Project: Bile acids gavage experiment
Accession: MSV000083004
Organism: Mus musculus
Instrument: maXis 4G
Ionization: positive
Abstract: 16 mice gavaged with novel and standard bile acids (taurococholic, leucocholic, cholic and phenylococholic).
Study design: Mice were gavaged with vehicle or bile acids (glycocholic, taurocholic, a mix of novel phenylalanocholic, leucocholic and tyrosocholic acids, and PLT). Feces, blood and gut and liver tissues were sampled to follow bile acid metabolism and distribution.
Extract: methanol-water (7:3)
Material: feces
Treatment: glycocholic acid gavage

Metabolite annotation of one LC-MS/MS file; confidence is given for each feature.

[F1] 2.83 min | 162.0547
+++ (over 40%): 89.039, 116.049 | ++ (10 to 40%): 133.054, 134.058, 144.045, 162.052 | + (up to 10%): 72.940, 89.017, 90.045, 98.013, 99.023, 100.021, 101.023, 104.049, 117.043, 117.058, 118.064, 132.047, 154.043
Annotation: Likely formula C9H7NO2 ([M+H]+, ion C9H8NO2+). (p = 0.99).
Structure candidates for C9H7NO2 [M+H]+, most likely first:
2,8-Quinolinediol, O=c1ccc2cccc(O)c2[nH]1: 0.14
quinoline-2,6-diol, Oc1ccc2nc(O)ccc2c1: 0.06
5-hydroxy-1H-quinolin-2-one, O=c1ccc2c(O)cccc2[nH]1: 0.04
not listed: 0.76
Fragment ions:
144.045: C9H6NO+ (H2O lost)
133.054: C8H7NO+•
116.049: C8H6N+ (CH2O2 lost)
104.049: C7H6N+ (C2H2O2 lost)
89.039: C7H5+ (C2H3NO2 lost)

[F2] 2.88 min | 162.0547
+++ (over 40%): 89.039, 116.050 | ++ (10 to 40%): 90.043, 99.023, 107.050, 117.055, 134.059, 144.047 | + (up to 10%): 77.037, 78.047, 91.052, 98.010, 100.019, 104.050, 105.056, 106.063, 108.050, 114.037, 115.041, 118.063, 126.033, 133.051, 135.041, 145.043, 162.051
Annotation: Likely formula C9H7NO2 ([M+H]+, ion C9H8NO2+). (p = 0.99).
Structure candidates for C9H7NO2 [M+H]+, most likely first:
2,8-Quinolinediol, O=c1ccc2cccc(O)c2[nH]1: 0.14
quinoline-2,6-diol, Oc1ccc2nc(O)ccc2c1: 0.06
5-hydroxy-1H-quinolin-2-one, O=c1ccc2c(O)cccc2[nH]1: 0.04
not listed: 0.76
Fragment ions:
116.050: C8H6N+ (CH2O2 lost)
107.050: C7H7O+ (C2HNO lost)
104.050: C7H6N+ (C2H2O2 lost)
89.039: C7H5+ (C2H3NO2 lost)

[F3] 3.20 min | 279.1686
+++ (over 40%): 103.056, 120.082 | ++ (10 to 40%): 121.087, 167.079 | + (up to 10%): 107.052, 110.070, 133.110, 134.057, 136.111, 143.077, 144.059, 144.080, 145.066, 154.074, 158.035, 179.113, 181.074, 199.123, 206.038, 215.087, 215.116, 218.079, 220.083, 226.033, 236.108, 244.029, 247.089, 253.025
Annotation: Likely formula C15H22N2O3 ([M+H]+, ion C15H23N2O3+). (p = 0.97).
Fragment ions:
199.123: C13H15N2+ (C2H8O3 lost)
145.066: C10H9O+
136.111: C9H14N+
120.082: C8H10N+
103.056: C8H7+

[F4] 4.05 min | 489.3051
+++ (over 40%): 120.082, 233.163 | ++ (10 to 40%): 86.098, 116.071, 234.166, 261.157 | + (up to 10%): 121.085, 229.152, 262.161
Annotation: Ion formula C26H41N4O5+; adduct and structure open. (p = 1.00).
Fragment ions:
261.157: C10H21N4O4+
120.082: C8H10N+
116.071: C5H10NO2+
86.098: C5H12N+

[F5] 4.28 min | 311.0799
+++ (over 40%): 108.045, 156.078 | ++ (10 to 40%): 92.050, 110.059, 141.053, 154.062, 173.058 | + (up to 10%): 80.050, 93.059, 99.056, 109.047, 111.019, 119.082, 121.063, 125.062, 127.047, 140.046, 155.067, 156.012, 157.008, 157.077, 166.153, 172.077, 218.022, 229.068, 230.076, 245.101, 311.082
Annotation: Neutral formula C12H14N4O4S ([M+H]+); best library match Sulfadimethoxine, SMILES COc1cc(NS(=O)(=O)c2ccc(N)cc2)nc(OC)n1.
Fragment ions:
311.082: precursor
218.022: C6H8N3O4S+ (piece *S(=O)(=O)Nc1cc(OC)nc(OC)n1)
173.058: C9H7N3O+•
172.077: C11H10NO+
156.078: C6H10N3O2+ (piece *Nc1cc(OC)nc(OC)n1)
156.012: C6H6NO2S+ (piece *S(=O)(=O)c1ccc(N)cc1)
154.062: C6H8N3O2+ (piece *Nc1cc(OC)nc(OC)n1)
141.053: C5H7N3O2+•
140.046: C5H6N3O2+
108.045: C6H6NO+
99.056: C4H7N2O+
92.050: C6H6N+ (piece *c1ccc(N)cc1)
80.050: C5H6N+

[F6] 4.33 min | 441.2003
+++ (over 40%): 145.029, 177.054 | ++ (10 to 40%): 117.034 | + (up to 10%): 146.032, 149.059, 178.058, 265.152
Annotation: Level 3: C24H28N2O6 | [M+H]+ | Diferuloyl putrescine or isomer | COc1cc(C=CC(=O)NCCCCNC(=O)C=Cc2ccc(O)c(OC)c2)ccc1O.
Fragment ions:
177.054: C10H9O3+
145.029: C9H5O2+
117.034: C8H5O+

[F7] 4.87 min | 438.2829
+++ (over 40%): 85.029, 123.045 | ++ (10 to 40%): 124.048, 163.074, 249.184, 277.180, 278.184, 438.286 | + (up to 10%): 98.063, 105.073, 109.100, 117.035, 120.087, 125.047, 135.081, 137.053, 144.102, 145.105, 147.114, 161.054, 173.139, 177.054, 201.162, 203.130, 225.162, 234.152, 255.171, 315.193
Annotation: CAR 17:4;O2, C24H39NO6, [M+H]+; acylcarnitine by its class-specific fragments.
Fragment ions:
438.286: precursor
277.180: C17H25O3+
249.184: C16H25O2+
144.102: C7H14NO2+
135.081: C9H11O+
123.045: C7H7O2+
117.035: C8H5O+
85.029: C4H5O2+

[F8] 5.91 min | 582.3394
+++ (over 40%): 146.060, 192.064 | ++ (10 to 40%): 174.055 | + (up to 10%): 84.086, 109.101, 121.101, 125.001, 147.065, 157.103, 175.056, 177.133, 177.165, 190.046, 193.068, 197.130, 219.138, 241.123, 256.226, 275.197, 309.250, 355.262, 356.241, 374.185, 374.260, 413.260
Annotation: Likely formula C34H47NO7 ([M+H]+, ion C34H48NO7+). (p = 0.93).
Structure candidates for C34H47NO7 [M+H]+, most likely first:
CC(CCC(=O)O)C1CCC2C3C(O)CC4CC(OC(=O)CC5C(=O)Nc6ccccc65)CCC4(C)C3CC(O)C12C (in silico): 0.17
not listed: 0.83
Fragment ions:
355.262: C24H35O2+
174.055: C10H8NO2+
146.060: C9H8NO+

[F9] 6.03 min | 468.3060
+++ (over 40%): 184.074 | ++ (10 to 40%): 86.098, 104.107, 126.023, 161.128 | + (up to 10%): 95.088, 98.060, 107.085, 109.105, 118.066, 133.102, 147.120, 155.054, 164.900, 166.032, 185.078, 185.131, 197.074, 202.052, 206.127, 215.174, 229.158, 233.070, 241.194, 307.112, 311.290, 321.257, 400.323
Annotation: LPC 14:0, C22H46NO7P, [M+H]+; lysophosphatidylcholine by its class-specific fragments.
Fragment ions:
321.257: C17H38O3P+
229.158: C16H21O+
184.074: C5H15NO4P+
133.102: C10H13+
118.066: C8H8N+
107.085: C8H11+
104.107: C5H14NO+
98.060: C5H8NO+
86.098: C5H12N+

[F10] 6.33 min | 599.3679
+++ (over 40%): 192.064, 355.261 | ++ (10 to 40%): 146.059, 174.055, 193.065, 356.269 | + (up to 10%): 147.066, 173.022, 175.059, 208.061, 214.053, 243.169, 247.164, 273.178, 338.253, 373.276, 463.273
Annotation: Likely formula C34H47NO7 ([M+NH4]+, ion C34H51N2O7+). (p = 0.94).
Structure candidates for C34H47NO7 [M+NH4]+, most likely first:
CC(CCC(=O)O)C1CCC2C3C(O)CC4CC(OC(=O)CC5C(=O)Nc6ccccc65)CCC4(C)C3CC(O)C12C (in silico): 0.15
not listed: 0.85
Fragment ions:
355.261: C19H35N2O4+
174.055: C10H8NO2+
147.066: C6H11O4+

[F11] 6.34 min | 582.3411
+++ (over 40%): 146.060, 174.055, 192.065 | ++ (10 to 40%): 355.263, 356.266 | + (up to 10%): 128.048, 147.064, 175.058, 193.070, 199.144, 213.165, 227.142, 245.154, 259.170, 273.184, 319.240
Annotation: Likely formula C34H47NO7 ([M+H]+, ion C34H48NO7+). (p = 0.95).
Structure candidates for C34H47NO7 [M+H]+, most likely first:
CC(CCC(=O)O)C1CCC2C3C(O)CC4CC(OC(=O)CC5C(=O)Nc6ccccc65)CCC4(C)C3CC(O)C12C (in silico): 0.17
not listed: 0.83
Fragment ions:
355.263: C24H35O2+
192.065: C10H10NO3+
174.055: C10H8NO2+
146.060: C9H8NO+

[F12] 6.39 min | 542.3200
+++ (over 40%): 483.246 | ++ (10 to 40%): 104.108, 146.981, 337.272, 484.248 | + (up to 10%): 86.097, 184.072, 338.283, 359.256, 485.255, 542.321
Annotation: Likely formula C26H50NO7P ([M+Na]+, ion C26H50NNaO7P+). Class: Glycerophospholipids. (p = 0.99).
Fragment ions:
542.321: precursor
483.246: C23H41NaO7P+ (C3H9N lost)
146.981: C2H5NaO4P+
104.108: C5H14NO+
86.097: C5H12N+

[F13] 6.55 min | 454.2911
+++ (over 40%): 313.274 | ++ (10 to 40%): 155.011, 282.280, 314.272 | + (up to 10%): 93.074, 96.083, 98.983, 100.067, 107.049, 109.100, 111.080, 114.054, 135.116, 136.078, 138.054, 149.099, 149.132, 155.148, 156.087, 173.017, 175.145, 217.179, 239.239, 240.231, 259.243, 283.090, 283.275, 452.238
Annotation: LPE 16:0, C21H44NO7P, [M+H]+; lysophosphatidylethanolamine by its class-specific fragments.
Fragment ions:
313.274: C19H37O3+
282.280: C18H36NO+
259.243: C19H31+
217.179: C12H25O3+
155.011: C3H8O5P+
149.132: C11H17+
138.054: C7H8NO2+
135.116: C10H15+
114.054: C5H8NO2+
111.080: C7H11O+
107.049: C7H7O+

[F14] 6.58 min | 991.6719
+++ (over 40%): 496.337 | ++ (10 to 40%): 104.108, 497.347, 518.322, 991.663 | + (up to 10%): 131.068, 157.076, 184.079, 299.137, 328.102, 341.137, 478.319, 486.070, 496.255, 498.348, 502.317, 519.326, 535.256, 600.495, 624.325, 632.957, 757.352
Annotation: Ion formula C48H101N2O14P2+; adduct and structure open. Class: Glycerophospholipids. (p = 0.97).
Fragment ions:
991.663: precursor
104.108: C5H14NO+

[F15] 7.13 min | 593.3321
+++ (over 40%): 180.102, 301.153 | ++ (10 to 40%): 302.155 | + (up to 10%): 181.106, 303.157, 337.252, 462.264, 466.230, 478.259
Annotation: Likely formula C33H44N4O6 ([M+H]+, ion C33H45N4O6+). Class: Tetrapyrroles and derivatives. (p = 0.98).
Structure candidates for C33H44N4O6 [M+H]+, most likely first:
Urobilinogen, CCC1=C(C)C(Cc2[nH]c(Cc3[nH]c(CC4NC(=O)C(C)=C4CC)c(C)c3CCC(=O)O)c(CCC(=O)O)c2C)NC1=O: 0.45
not listed: 0.55
Fragment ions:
462.264: C29H36NO4+
180.102: C10H14NO2+

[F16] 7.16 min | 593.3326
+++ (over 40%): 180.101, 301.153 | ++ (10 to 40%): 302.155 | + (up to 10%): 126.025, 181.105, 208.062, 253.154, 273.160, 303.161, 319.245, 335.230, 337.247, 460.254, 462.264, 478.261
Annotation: Likely formula C33H44N4O6 ([M+H]+, ion C33H45N4O6+). (p = 0.97).
Structure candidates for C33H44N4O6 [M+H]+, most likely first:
Urobilinogen, CCC1=C(C)C(Cc2[nH]c(Cc3[nH]c(CC4NC(=O)C(C)=C4CC)c(C)c3CCC(=O)O)c(CCC(=O)O)c2C)NC1=O: 0.45
not listed: 0.55
Fragment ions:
462.264: C29H36NO4+
335.230: C14H31N4O5+

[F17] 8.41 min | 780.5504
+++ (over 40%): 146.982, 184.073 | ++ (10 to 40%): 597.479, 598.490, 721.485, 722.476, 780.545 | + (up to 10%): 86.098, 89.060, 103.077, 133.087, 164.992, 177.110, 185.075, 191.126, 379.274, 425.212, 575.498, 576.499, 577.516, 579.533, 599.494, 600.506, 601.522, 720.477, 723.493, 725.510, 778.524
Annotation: Ion formula C42H80NNaO8P+; adduct and structure open. (p = 0.98).
Fragment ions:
780.545: precursor
723.493: C39H73NaO8P+ (C3H7N lost)
722.476: C38H70NNaO8P+ (C4H10 lost)
601.522: C39H69O4+
164.992: C2H7NaO5P+
146.982: C2H5NaO4P+

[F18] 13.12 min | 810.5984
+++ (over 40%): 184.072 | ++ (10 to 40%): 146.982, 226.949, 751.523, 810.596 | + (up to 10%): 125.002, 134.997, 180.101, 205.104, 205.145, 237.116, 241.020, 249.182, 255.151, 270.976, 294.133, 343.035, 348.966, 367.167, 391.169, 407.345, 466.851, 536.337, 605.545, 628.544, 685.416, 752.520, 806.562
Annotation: Ion formula C46H85NO8P+; adduct and structure open. (p = 1.00).
Fragment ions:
810.596: precursor
752.520: C42H75NO8P+ (C4H10 lost)
536.337: C26H51NO8P+
367.167: C19H28O5P+
294.133: C15H20NO5+
205.145: C10H21O4+
184.072: C9H12O4+•
